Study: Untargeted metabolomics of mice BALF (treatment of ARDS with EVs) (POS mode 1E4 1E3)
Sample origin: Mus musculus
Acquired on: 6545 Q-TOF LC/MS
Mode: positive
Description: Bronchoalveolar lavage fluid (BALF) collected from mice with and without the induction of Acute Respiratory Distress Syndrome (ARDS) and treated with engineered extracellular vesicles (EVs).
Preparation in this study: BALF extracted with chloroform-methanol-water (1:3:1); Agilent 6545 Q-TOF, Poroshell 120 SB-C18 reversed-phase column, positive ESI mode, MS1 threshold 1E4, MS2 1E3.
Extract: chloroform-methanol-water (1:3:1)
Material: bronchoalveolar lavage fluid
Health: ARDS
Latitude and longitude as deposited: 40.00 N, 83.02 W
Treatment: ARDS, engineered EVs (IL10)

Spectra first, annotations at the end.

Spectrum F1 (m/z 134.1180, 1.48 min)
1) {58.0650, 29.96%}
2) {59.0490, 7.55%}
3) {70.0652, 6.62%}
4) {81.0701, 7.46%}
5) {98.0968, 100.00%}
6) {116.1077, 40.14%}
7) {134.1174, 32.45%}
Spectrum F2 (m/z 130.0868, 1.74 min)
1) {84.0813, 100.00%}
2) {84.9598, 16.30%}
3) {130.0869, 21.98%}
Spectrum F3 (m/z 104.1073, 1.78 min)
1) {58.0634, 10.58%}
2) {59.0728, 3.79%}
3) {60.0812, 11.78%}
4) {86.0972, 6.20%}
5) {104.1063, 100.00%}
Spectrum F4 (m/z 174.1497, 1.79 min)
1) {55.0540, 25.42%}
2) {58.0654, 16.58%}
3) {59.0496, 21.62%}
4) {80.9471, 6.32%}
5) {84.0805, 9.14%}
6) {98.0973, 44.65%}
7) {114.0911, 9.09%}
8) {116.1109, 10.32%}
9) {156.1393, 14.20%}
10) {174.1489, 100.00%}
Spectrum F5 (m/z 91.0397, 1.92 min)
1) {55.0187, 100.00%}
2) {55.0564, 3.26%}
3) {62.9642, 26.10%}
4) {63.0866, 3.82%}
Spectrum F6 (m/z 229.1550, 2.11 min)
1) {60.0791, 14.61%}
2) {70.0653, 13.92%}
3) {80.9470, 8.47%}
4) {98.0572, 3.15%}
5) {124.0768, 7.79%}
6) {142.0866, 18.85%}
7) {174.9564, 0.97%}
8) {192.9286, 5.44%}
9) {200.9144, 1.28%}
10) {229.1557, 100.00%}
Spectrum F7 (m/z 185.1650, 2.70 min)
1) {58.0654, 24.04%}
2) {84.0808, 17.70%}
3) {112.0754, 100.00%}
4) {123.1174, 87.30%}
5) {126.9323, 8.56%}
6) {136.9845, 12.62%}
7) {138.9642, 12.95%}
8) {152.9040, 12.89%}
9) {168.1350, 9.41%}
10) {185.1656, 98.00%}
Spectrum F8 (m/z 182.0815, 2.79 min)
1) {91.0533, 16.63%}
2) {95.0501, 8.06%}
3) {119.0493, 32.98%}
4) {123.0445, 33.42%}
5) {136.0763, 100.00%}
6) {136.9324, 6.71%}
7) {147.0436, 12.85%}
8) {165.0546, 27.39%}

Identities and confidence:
F1 (134.1180): Level 2: Diisopropanolamine | C6H15NO2 | [M+H]+ | CC(O)CNCC(C)O.
Peak assignments: 58.0650 C3H8N+ (C3H8O2 lost); 59.0490 C3H7O+ (C3H9NO lost); 70.0652 C4H8N+ (C2H8O2 lost); 81.0701 C6H9+ (2 H2O + NH3 lost); 98.0968 C6H12N+ (2 H2O lost); 116.1077 C6H14NO+ (H2O lost); 134.1174 precursor
F2 (130.0868): Ion C6H12NO2+, likely [M+H]+ of C6H11NO2; structure open. Class: Carboxylic acids and derivatives.
Chance of each structure for C6H11NO2 [M+H]+: Pipecolic acid, O=C(O)C1CCCCN1: 0.11; something else: 0.89
Peak assignments: 84.0813 C5H10N+ (CH2O2 lost); 130.0869 precursor
F3 (104.1073): Composition C5H14NO+; not identified further. Class: Organonitrogen compounds.
Peak assignments: 60.0812 C3H10N+ (C2H4O lost); 86.0972 C5H12N+ (H2O lost); 104.1063 precursor
F4 (174.1497): Composition C9H20NO2+; not identified further.
Chance of each structure: Triisopropanolamine, CC(O)CN(CC(C)O)CC(C)O as [M+H-H2O]+: 0.30; 1-(2,6-dimethylmorpholin-4-yl)propan-2-ol, CC(O)CN1CC(C)OC(C)C1 as [M+H]+: 0.14; something else: 0.56
Peak assignments: 55.0540 C4H7+; 58.0654 C3H8N+; 59.0496 C3H7O+; 84.0805 C5H10N+ (C4H10O2 lost); 98.0973 C6H12N+ (C3H8O2 lost); 114.0911 C6H12NO+ (C3H8O lost); 156.1393 C9H18NO+ (H2O lost); 174.1489 precursor
F5 (91.0397): Ion C3H7O3+, likely [M+H]+ of C3H6O3; structure open.
Chance of each structure for C3H6O3 [M+H]+: Lactic acid, CC(O)C(=O)O: 0.09; 3-hydroxypropionic acid, O=C(O)CCO: 0.05; Glyceraldehyde, O=CC(O)CO: 0.05; cyclopropane-1,2,3-triol, OC1C(O)C1O (in silico): 0.03; something else: 0.78
Peak assignments: 55.0187 C3H3O+ (2 H2O lost)
F6 (229.1550): Composition C11H21N2O3+; not identified further. Class: Carboxylic acids and derivatives.
Chance of each structure for C11H20N2O3 [M]+: Tmap, CC(C(=O)N1CCCC1C(=O)[O-])[N+](C)(C)C: 0.30; something else: 0.70
Peak assignments: 70.0653 C4H8N+; 124.0768 C7H10NO+; 142.0866 C7H12NO2+ (C4H9NO lost); 229.1557 precursor
F7 (185.1650): Composition C10H21N2O+; not identified further.
Peak assignments: 58.0654 C3H8N+; 84.0808 C5H10N+; 112.0754 C6H10NO+ (C4H11N lost); 123.1174 C9H15+ (CH6N2O lost); 185.1656 precursor
F8 (182.0815): Composition C9H12NO3+; not identified further. Class: Carboxylic acids and derivatives.
Peak assignments: 95.0501 C6H7O+ (C3H5NO2 lost); 119.0493 C8H7O+ (CH5NO2 lost); 123.0445 C7H7O2+ (C2H5NO lost); 136.0763 C8H10NO+ (CH2O2 lost); 147.0436 C9H7O2+ (H2O + NH3 lost); 165.0546 C9H9O3+ (NH3 lost)
